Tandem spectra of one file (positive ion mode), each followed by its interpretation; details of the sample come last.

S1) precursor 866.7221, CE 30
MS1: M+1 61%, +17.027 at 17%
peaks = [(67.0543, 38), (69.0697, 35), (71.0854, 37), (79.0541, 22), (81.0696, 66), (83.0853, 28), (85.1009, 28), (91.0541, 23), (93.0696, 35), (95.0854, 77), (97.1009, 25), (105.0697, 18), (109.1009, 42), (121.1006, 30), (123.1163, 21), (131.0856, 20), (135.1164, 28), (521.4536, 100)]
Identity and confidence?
Level 3: TG 52:7 | C55H92O6 | [M+NH4]+. Elutes at 1426 s.
Peak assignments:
- 521.4536 = C33H61O4+
- 135.1164 = C10H15+
- 131.0856 = C10H11+
- 123.1163 = C9H15+
- 121.1006 = C9H13+
- 109.1009 = C8H13+
- 105.0697 = C8H9+
- 97.1009 = C7H13+
- 95.0854 = C7H11+
- 93.0696 = C7H9+
- 91.0541 = C7H7+
- 85.1009 = C6H13+
- 83.0853 = C6H11+
- 81.0696 = C6H9+
- 79.0541 = C6H7+
- 71.0854 = C5H11+
- 69.0697 = C5H9+
- 67.0543 = C5H7+

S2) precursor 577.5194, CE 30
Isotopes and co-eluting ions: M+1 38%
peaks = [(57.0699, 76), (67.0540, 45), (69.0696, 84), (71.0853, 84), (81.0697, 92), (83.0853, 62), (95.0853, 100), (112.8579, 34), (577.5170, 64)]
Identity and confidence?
The ion is C37H69O4+. Likely class: Glycerolipids. Elutes at 1430 s.
Peak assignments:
- 577.5170 = precursor
- 95.0853 = C7H11+
- 83.0853 = C6H11+
- 81.0697 = C6H9+
- 71.0853 = C5H11+
- 69.0696 = C5H9+
- 67.0540 = C5H7+
- 57.0699 = C4H9+

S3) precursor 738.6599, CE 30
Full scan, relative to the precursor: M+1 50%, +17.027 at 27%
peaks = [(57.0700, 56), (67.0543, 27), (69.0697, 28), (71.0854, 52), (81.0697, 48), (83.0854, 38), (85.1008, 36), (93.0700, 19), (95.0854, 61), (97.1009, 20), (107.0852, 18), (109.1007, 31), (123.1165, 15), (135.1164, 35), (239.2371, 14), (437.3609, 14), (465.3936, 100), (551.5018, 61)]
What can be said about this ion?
[M+NH4]+ of TG 42:1, C45H84O6 (rule-based lipid annotation). Elutes at 1427 s.
Peak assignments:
- 551.5018 = C35H67O4+
- 465.3936 = C29H53O4+
- 437.3609 = C27H49O4+
- 239.2371 = C16H31O+
- 135.1164 = C10H15+
- 123.1165 = C9H15+
- 109.1007 = C8H13+
- 107.0852 = C8H11+
- 97.1009 = C7H13+
- 95.0854 = C7H11+
- 93.0700 = C7H9+
- 85.1008 = C6H13+
- 83.0854 = C6H11+
- 81.0697 = C6H9+
- 71.0854 = C5H11+
- 69.0697 = C5H9+
- 67.0543 = C5H7+
- 57.0700 = C4H9+

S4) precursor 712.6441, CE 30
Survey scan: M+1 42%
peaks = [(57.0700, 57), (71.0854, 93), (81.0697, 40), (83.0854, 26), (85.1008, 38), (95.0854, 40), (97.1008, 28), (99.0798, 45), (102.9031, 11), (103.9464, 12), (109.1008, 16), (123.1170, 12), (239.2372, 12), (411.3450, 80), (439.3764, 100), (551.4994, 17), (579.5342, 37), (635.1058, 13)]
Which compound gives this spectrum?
Level 3: TG 40:0 | C43H82O6 | [M+NH4]+. Elutes at 1427 s.
Peak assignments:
- 579.5342 = C37H71O4+
- 439.3764 = C27H51O4+
- 411.3450 = C25H47O4+
- 239.2372 = C16H31O+
- 123.1170 = C9H15+
- 109.1008 = C8H13+
- 99.0798 = C6H11O+
- 97.1008 = C7H13+
- 95.0854 = C7H11+
- 85.1008 = C6H13+
- 83.0854 = C6H11+
- 81.0697 = C6H9+
- 71.0854 = C5H11+
- 57.0700 = C4H9+

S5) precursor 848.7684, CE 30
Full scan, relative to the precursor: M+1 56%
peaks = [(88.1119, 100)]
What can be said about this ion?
The ion is C53H102NO6+. Likely class: Glycerolipids. Elutes at 1429 s.

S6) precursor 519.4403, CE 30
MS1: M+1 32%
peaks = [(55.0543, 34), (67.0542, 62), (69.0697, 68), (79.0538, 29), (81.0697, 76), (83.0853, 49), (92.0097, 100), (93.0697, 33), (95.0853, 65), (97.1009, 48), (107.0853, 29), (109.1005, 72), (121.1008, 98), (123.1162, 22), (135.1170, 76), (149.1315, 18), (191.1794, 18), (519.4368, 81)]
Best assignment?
Tentative composition C33H59O4+. May be an in-source fragment. Elutes at 1428 s.
Peak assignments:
- 519.4368 = precursor
- 191.1794 = C14H23+
- 149.1315 = C11H17+
- 135.1170 = C10H15+
- 123.1162 = C9H15+
- 121.1008 = C9H13+
- 109.1005 = C8H13+
- 107.0853 = C8H11+
- 97.1009 = C7H13+
- 95.0853 = C7H11+
- 93.0697 = C7H9+
- 83.0853 = C6H11+
- 81.0697 = C6H9+
- 79.0538 = C6H7+
- 69.0697 = C5H9+
- 67.0542 = C5H7+
- 55.0543 = C4H7+

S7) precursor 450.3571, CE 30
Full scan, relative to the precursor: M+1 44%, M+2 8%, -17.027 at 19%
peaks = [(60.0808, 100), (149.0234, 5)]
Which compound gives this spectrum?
The ion is C27H48NO4+. Elutes at 1431 s.
Peak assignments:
- 149.0234 = C8H5O3+
- 60.0808 = C3H10N+

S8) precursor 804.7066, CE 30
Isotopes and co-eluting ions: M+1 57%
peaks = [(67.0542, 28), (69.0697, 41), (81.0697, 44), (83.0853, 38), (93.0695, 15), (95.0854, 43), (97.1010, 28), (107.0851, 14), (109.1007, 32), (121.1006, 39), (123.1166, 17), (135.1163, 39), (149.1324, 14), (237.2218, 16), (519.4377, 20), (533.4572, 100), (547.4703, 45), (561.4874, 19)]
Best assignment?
triacylglycerol; TG 47:3; C50H90O6; [M+NH4]+. Only the total of carbons and double bonds is known. Elutes at 1432 s.
Peak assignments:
- 561.4874 = C36H65O4+
- 547.4703 = C35H63O4+
- 519.4377 = C33H59O4+
- 149.1324 = C11H17+
- 135.1163 = C10H15+
- 123.1166 = C9H15+
- 121.1006 = C9H13+
- 109.1007 = C8H13+
- 107.0851 = C8H11+
- 97.1010 = C7H13+
- 95.0854 = C7H11+
- 93.0695 = C7H9+
- 83.0853 = C6H11+
- 81.0697 = C6H9+
- 69.0697 = C5H9+
- 67.0542 = C5H7+

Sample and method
Organism or sample type: Mus musculus
Instrument: Thermo Q Exactive Orbitrap
Treatment: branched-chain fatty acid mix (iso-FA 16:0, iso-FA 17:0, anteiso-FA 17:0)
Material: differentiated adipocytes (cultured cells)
Genotype: wild type
Dose: 100 uM
Time: 96 h
Strain: 3T3-L1
Project: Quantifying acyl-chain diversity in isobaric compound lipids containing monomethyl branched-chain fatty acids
